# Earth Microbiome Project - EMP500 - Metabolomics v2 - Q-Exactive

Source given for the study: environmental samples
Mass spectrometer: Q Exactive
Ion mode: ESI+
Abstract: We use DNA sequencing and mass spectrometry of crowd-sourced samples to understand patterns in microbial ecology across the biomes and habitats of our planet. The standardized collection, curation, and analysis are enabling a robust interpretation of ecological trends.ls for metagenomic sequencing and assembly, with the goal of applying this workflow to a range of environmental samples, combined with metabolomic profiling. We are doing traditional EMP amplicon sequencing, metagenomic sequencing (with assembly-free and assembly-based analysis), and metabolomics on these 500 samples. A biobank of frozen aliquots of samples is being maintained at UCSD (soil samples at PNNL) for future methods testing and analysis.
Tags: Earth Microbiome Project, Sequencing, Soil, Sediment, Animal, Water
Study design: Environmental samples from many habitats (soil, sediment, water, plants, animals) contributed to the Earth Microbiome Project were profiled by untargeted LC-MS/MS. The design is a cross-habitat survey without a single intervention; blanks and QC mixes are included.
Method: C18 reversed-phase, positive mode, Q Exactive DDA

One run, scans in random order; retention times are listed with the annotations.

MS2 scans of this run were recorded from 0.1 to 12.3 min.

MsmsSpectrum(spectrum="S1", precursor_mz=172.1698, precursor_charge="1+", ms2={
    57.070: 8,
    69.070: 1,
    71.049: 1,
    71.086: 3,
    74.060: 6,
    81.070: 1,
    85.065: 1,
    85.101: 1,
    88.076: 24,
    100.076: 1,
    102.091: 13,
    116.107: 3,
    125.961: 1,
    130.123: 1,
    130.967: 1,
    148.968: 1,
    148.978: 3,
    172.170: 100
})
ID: Ion C10H22NO+, likely [M+H]+ of C10H21NO; structure open. Likely class: Fatty Acyls. Estimated probability 1.00. Elutes at 5.10 min.
Chance of each structure for C10H21NO [M+H]+: 0.49 Decanamide, CCCCCCCCCC(N)=O; 0.51 other
Fragment ions: 172.170 precursor; 130.123 C7H16NO+ (loss of C3H6); 116.107 C6H14NO+ (loss of C4H8); 102.091 C5H12NO+ (loss of C5H10); 100.076 C5H10NO+ (loss of C5H12); 88.076 C4H10NO+ (loss of C6H12); 85.101 C6H13+ (loss of C4H9NO); 74.060 C3H8NO+ (loss of C7H14); 71.086 C5H11+; 71.049 C4H7O+; 69.070 C5H9+; 57.070 C4H9+

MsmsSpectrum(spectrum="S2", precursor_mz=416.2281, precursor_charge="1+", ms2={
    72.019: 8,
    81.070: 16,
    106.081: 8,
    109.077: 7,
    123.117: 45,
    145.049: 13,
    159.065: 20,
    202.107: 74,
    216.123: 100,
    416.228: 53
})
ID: Ion C20H34NO8+, likely [M+H]+ of C20H33NO8; structure open. Estimated probability 0.91. Elutes at 2.67 min.
Chance of each structure for C20H33NO8 [M+H]+: 0.21 COC(=O)CCC(=O)OC1CC(C)(C)N(CCOC(=O)CCC(=O)O)C(C)(C)C1 (in silico); 0.79 other
Fragment ions: 416.228 precursor; 216.123 C10H18NO4+; 202.107 C9H16NO4+; 159.065 C7H11O4+; 145.049 C6H9O4+; 123.117 C9H15+; 81.070 C6H9+

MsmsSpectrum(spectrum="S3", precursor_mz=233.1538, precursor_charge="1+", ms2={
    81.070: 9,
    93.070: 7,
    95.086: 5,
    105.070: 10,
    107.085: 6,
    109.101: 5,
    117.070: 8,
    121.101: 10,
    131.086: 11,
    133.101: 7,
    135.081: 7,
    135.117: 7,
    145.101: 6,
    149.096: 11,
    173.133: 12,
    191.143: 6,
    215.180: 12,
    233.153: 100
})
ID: Ion formula C15H21O2+; adduct and structure open. Estimated probability 1.00. Elutes at 4.83 min.
Fragment ions: 233.153 precursor; 191.143 C13H19O+ (loss of C2H2O); 173.133 C13H17+ (loss of C2H4O2); 149.096 C10H13O+ (loss of C5H8O); 145.101 C11H13+ (loss of C4H8O2); 135.117 C10H15+ (loss of C5H6O2); 135.081 C9H11O+ (loss of C6H10O); 133.101 C10H13+; 131.086 C10H11+; 121.101 C9H13+; 117.070 C9H9+; 109.101 C8H13+; 107.085 C8H11+; 105.070 C8H9+; 95.086 C7H11+; 93.070 C7H9+; 81.070 C6H9+

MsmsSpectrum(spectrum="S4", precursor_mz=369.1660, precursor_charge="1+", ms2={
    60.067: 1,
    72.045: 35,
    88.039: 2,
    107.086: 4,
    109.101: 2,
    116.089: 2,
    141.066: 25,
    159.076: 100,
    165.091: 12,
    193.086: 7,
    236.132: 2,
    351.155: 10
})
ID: Ion C17H25N2O7+, likely [M+H]+ of C17H24N2O7; structure open. Likely class: Carboxylic acids and derivatives. Estimated probability 0.81. Elutes at 3.43 min.
Fragment ions: 351.155 C17H23N2O6+ (loss of H2O); 193.086 C11H13O3+; 165.091 C10H13O2+; 159.076 C6H11N2O3+; 141.066 C6H9N2O2+; 107.086 C8H11+; 72.045 C3H6NO+

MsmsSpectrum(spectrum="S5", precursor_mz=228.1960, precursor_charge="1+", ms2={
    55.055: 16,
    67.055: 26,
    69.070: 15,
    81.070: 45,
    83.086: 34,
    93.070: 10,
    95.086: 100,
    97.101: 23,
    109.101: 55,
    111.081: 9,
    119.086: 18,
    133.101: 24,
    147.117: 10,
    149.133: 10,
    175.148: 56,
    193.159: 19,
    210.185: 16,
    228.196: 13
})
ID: Ion formula C13H26NO2+; adduct and structure open. Likely class: Fatty Acyls. Estimated probability 1.00. Elutes at 4.63 min.
Fragment ions: 228.196 precursor; 210.185 C13H24NO+ (loss of H2O); 193.159 C13H21O+ (loss of H2O + NH3); 175.148 C13H19+ (loss of 2 H2O + NH3); 149.133 C11H17+ (loss of C2H9NO2); 147.117 C11H15+ (loss of C2H11NO2); 133.101 C10H13+ (loss of C3H13NO2); 119.086 C9H11+; 111.081 C7H11O+; 109.101 C8H13+; 97.101 C7H13+; 95.086 C7H11+; 93.070 C7H9+; 83.086 C6H11+; 81.070 C6H9+; 69.070 C5H9+; 67.055 C5H7+; 55.055 C4H7+

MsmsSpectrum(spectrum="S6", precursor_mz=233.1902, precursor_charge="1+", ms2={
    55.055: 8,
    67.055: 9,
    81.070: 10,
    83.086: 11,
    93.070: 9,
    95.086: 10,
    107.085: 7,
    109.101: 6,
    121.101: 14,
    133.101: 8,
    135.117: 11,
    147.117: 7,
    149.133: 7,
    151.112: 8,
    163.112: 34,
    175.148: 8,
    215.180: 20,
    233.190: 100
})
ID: Ion formula C16H25O+; adduct and structure open. Estimated probability 1.00. Elutes at 4.56 min.
Fragment ions: 233.190 precursor; 215.180 C16H23+ (loss of H2O); 175.148 C13H19+ (loss of C3H6O); 163.112 C11H15O+ (loss of C5H10); 151.112 C10H15O+ (loss of C6H10); 149.133 C11H17+ (loss of C5H8O); 147.117 C11H15+ (loss of C5H10O); 135.117 C10H15+ (loss of C6H10O); 133.101 C10H13+; 121.101 C9H13+; 109.101 C8H13+; 107.085 C8H11+; 95.086 C7H11+; 93.070 C7H9+; 83.086 C6H11+; 81.070 C6H9+; 67.055 C5H7+; 55.055 C4H7+

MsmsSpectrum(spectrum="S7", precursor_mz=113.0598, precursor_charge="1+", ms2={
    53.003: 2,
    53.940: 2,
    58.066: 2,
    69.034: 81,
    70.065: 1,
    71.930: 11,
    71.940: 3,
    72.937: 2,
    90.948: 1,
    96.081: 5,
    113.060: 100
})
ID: Ion formula C6H9O2+; adduct and structure open. Estimated probability 1.00. Elutes at 2.50 min.
Chance of each structure for C6H10O3 [M+H-H2O]+: 0.31 (Hydroxyethyl)methacrylate, C=C(C)C(=O)OCCO; 0.69 other
Fragment ions: 113.060 precursor; 69.034 C4H5O+ (loss of C2H4O)

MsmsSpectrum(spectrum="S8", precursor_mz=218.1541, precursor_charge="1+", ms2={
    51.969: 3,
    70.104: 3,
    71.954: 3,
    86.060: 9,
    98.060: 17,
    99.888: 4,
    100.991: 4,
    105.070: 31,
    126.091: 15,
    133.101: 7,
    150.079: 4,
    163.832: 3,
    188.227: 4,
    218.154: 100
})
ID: Ion C14H20NO+, likely [M+H]+ of C14H19NO; structure open. Likely class: Benzene and substituted derivatives. Estimated probability 0.91. Elutes at 4.76 min.
Chance of each structure for C14H19NO [M+H]+: 0.35 1-[3-(4-methylphenyl)propyl]pyrrolidin-2-one, Cc1ccc(CCCN2CCCC2=O)cc1; 0.03 Cc1cccc(CCCN2CCCC2=O)c1 (in silico); 0.62 other
Fragment ions: 218.154 precursor; 133.101 C10H13+ (loss of C4H7NO); 126.091 C7H12NO+ (loss of C7H8); 105.070 C8H9+; 98.060 C5H8NO+; 86.060 C4H8NO+

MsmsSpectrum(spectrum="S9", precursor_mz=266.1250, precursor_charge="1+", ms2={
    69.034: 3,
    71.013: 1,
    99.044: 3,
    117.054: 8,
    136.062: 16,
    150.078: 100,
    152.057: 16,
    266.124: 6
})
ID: Ion C11H16N5O3+, likely [M+H]+ of C11H15N5O3; structure open. Likely class: Purine nucleosides. Estimated probability 0.96. Elutes at 0.53 min.
Fragment ions: 266.124 precursor; 152.057 C5H6N5O+; 150.078 C6H8N5+; 136.062 C5H6N5+; 117.054 C5H9O3+

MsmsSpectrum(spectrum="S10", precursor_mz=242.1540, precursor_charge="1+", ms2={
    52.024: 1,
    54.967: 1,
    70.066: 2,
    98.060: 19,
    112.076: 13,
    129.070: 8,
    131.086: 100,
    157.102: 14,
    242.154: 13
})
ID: Ion formula C16H20NO+; adduct and structure open. Estimated probability 1.00. Elutes at 4.89 min.
Fragment ions: 242.154 precursor; 157.102 C12H13+ (loss of C4H7NO); 131.086 C10H11+; 129.070 C10H9+; 112.076 C6H10NO+; 98.060 C5H8NO+

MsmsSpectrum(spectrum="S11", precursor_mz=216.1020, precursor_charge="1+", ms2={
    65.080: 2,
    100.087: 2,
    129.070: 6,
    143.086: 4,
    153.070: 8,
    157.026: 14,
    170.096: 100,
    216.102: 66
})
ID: Ion C13H14NO2+, likely [M+H]+ of C13H13NO2; structure open. Estimated probability 0.99. Elutes at 2.15 min.
Chance of each structure for C13H13NO2 [M+H]+: 0.09 O=C(O)C12C=NCC(C1)c1ccccc1C2; 0.03 O=C(O)C1CC2=C(N1)c1ccccc1CC2 (in silico); 0.88 other
Fragment ions: 216.102 precursor; 170.096 C12H12N+ (loss of CH2O2); 153.070 C12H9+ (loss of CH5NO2); 129.070 C10H9+ (loss of C3H5NO2)

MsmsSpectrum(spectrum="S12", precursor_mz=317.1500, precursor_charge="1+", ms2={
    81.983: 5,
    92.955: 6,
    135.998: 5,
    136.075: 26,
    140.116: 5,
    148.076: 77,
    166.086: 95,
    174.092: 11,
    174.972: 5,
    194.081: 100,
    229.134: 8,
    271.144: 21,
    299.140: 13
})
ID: Ion formula C17H21N2O4+; adduct and structure open. Estimated probability 0.99. Elutes at 3.60 min.
Fragment ions: 299.140 C17H19N2O3+ (loss of H2O); 271.144 C16H19N2O2+ (loss of CH2O2); 229.134 C14H17N2O+ (loss of C3H4O3); 194.081 C10H12NO3+; 174.092 C11H12NO+; 166.086 C9H12NO2+; 148.076 C9H10NO+; 136.075 C8H10NO+

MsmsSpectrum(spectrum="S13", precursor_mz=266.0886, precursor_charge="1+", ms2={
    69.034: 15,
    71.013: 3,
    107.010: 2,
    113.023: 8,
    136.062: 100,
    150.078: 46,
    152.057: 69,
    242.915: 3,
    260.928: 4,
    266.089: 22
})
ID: Ion formula C10H12N5O4+; adduct and structure open. Estimated probability 0.94. Elutes at 0.45 min.
Chance of each structure for C10H11N5O4 [M+H]+: 0.30 5'-dehydroadenosine, Nc1ncnc2c1ncn2C1OC(C=O)C(O)C1O; 0.09 Adenosine dialdehyde, Nc1ncnc2c1ncn2C(C=O)OC(C=O)CO; 0.04 Nc1ncnc2c1ncn2OC1OC(CO)C2OC12; 0.57 other
Fragment ions: 266.089 precursor; 152.057 C5H6N5O+; 150.078 C6H8N5+; 136.062 C5H6N5+; 113.023 C5H5O3+; 69.034 C4H5O+

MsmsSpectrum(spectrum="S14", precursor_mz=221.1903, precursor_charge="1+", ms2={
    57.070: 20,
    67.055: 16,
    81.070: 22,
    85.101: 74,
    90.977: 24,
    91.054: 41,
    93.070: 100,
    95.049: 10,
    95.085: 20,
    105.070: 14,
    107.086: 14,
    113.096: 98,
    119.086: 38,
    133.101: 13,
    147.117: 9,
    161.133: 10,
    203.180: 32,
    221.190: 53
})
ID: Ion formula C15H25O+; adduct and structure open. Estimated probability 1.00. Elutes at 5.02 min.
Fragment ions: 221.190 precursor; 203.180 C15H23+ (loss of H2O); 161.133 C12H17+ (loss of C3H8O); 147.117 C11H15+ (loss of C4H10O); 133.101 C10H13+ (loss of C5H12O); 119.086 C9H11+; 113.096 C7H13O+; 107.086 C8H11+; 105.070 C8H9+; 95.085 C7H11+; 95.049 C6H7O+; 93.070 C7H9+; 91.054 C7H7+; 85.101 C6H13+; 81.070 C6H9+; 67.055 C5H7+; 57.070 C4H9+

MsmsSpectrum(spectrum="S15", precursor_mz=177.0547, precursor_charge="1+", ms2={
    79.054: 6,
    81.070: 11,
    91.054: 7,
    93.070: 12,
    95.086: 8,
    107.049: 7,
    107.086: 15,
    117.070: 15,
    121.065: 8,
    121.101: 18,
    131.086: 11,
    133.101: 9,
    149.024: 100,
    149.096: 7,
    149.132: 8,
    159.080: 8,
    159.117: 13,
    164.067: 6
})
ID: Ion formula C10H9O3+; adduct and structure open. Estimated probability 0.96. Elutes at 5.02 min.
Chance of each structure for C10H10O4 [M+H-H2O]+: 0.18 Monoethyl phthalate, CCOC(=O)c1ccccc1C(=O)O; 0.82 other
Fragment ions: 149.024 C8H5O3+ (loss of C2H4); 121.065 C8H9O+ (loss of C2O2); 107.049 C7H7O+ (loss of C3H2O2); 93.070 C7H9+ (loss of C3O3); 91.054 C7H7+ (loss of C3H2O3); 79.054 C6H7+ (loss of C4H2O3)

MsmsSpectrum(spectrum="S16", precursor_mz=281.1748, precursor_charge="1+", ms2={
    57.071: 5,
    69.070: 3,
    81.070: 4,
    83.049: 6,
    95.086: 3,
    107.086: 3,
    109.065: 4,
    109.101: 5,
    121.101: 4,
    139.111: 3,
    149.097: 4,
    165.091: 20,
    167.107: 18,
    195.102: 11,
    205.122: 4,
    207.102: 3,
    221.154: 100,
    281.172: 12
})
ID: Ion C16H25O4+, likely [M+H]+ of C16H24O4; structure open. Estimated probability 0.81. Elutes at 4.96 min.
Fragment ions: 281.172 precursor; 221.154 C14H21O2+ (loss of C2H4O2); 195.102 C11H15O3+ (loss of C5H10O); 167.107 C10H15O2+; 165.091 C10H13O2+; 121.101 C9H13+; 109.101 C8H13+; 109.065 C7H9O+; 83.049 C5H7O+; 57.071 C4H9+

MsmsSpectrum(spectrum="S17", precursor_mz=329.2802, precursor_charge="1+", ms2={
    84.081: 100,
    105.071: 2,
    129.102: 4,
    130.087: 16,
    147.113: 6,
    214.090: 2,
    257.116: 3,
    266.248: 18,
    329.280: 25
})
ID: Neutral formula C18H36N2O3 ([M+H]+); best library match Lauroyl Lysine, SMILES CCCCCCCCCCCC(=O)NCCCCC(N)C(=O)O. Chain, branch and double-bond positions are not determined. Belongs to Organic acids and derivatives > Carboxylic acids and derivatives. Elutes at 4.97 min.
Fragment ions: 329.280 precursor; 266.248 C17H32NO+ (loss of CH5NO2); 147.113 C6H15N2O2+; 130.087 C6H12NO2+; 129.102 C6H13N2O+; 84.081 C5H10N+

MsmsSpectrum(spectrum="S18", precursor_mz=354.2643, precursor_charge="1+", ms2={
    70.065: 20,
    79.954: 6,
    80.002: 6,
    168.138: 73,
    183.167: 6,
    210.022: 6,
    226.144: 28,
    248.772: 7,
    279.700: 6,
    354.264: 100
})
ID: Ion formula C20H36NO4+; adduct and structure open. Estimated probability 0.97. Elutes at 4.25 min.
Fragment ions: 354.264 precursor; 226.144 C12H20NO3+; 168.138 C10H18NO+; 70.065 C4H8N+

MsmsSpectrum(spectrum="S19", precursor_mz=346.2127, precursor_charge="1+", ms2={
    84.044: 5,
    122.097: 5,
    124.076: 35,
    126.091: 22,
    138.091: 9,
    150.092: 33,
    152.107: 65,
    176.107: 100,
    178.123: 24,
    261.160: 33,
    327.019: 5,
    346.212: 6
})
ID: Best ion formula, uncertain: C19H28N3O3+. Estimated probability 0.60. Elutes at 2.45 min.
Fragment ions: 346.212 precursor; 261.160 C15H21N2O2+ (loss of C4H7NO); 178.123 C11H16NO+; 176.107 C11H14NO+; 152.107 C9H14NO+; 150.092 C9H12NO+; 138.091 C8H12NO+; 126.091 C7H12NO+; 124.076 C7H10NO+; 122.097 C8H12N+; 84.044 C4H6NO+

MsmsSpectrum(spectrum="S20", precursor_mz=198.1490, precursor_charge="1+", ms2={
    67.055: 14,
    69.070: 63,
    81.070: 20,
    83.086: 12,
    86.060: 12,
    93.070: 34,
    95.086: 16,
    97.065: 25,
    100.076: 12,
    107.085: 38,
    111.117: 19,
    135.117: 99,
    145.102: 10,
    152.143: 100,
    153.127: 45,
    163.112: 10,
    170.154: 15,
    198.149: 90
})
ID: Ion formula C11H20NO2+; adduct and structure open. Estimated probability 1.00. Elutes at 3.56 min.
Chance of each structure: 0.09 azacyclododecane-2,12-dione, O=C1CCCCCCCCCC(=O)N1 as [M+H]+; 0.03 11-amino-11-oxoundecanoic acid, NC(=O)CCCCCCCCCC(=O)O as [M+H-H2O]+ (in silico); 0.88 other
Fragment ions: 198.149 precursor; 170.154 C10H20NO+ (loss of CO); 163.112 C11H15O+ (loss of H2O + NH3); 153.127 C10H17O+ (loss of CH3NO); 152.143 C10H18N+ (loss of CH2O2); 145.102 C11H13+ (loss of 2 H2O + NH3); 135.117 C10H15+ (loss of CH5NO2); 111.117 C8H15+ (loss of C3H5NO2); 107.085 C8H11+ (loss of C3H9NO2); 100.076 C5H10NO+ (loss of C6H10O); 97.065 C6H9O+; 95.086 C7H11+; 93.070 C7H9+; 86.060 C4H8NO+; 83.086 C6H11+; 81.070 C6H9+; 69.070 C5H9+; 67.055 C5H7+
